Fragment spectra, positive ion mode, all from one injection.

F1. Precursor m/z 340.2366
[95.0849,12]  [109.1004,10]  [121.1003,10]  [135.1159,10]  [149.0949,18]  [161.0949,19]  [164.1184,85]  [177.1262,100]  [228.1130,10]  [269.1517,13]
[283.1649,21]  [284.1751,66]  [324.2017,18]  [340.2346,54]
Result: Tentative: 2,2`-Methylenebis(6-tert-butyl-p-cresol) (C23H32O2, [M]+), Cc1cc(Cc2cc(C)cc(C(C)(C)C)c2O)c(O)c(C(C)(C)C)c1, or a close isomer. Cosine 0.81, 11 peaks. Observed at 23.2 min.
Assigned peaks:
  340.2346 C23H32O2+ (precursor)
  284.1751 C19H24O2+•
  269.1517 C18H21O2+ (C5H11 lost)
  228.1130 C15H16O2+•
  177.1262 C12H17O+ (C11H15O lost)
  164.1184 C11H16O+•
  161.0949 C11H13O+ (C12H19O lost)
  149.0949 C10H13O+ (C13H19O lost)

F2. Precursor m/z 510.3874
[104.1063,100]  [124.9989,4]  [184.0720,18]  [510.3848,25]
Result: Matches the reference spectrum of LPC O-18:0: C26H56NO6P, ion [M+H]+. Observed at 23.3 min.
Assigned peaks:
  510.3848 C26H57NO6P+ (precursor)
  184.0720 C5H15NO4P+
  124.9989 C2H6O4P+
  104.1063 C5H14NO+

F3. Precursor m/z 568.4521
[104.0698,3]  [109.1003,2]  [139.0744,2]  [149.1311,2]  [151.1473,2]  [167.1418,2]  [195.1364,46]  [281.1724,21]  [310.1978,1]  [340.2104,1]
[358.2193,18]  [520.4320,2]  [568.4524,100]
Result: Tentative composition C33H62NO6+. Confidence 0.54. Observed at 23.3 min.
Assigned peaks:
  568.4524 C33H62NO6+ (precursor)
  520.4320 C32H58NO4+ (CH4O2 lost)
  358.2193 C18H32NO6+
  281.1724 C16H25O4+
  195.1364 C12H19O2+
  167.1418 C11H19O+
  151.1473 C11H19+
  149.1311 C11H17+
  139.0744 C8H11O2+
  109.1003 C8H13+
  104.0698 C4H10NO2+

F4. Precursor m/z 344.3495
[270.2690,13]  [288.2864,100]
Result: The ion is C21H46NO2+. Confidence 0.99. Observed at 23.0 min.
Assigned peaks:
  288.2864 C17H38NO2+ (C4H8 lost)

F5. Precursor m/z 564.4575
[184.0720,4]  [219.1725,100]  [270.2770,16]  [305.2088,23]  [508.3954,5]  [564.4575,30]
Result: Tentative composition C34H62NO5+. Another ion of the same compound would help confirm this. Confidence 0.59. Observed at 23.4 min.
Assigned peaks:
  564.4575 C34H62NO5+ (precursor)
  508.3954 C30H54NO5+ (C4H8 lost)
  305.2088 C19H29O3+
  270.2770 C17H36NO+
  219.1725 C15H23O+

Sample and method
Species: Homo sapiens
Mass spectrometer: LTQ Orbitrap Velos
Preparation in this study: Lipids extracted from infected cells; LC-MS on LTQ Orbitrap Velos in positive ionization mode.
Treatment: mock infection
Material: cells
Strain: 2B4
Time: 12 h post-infection
Method: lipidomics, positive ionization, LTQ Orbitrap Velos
Dose: MOI 5
Study: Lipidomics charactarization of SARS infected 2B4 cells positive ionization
Tags: proteomics
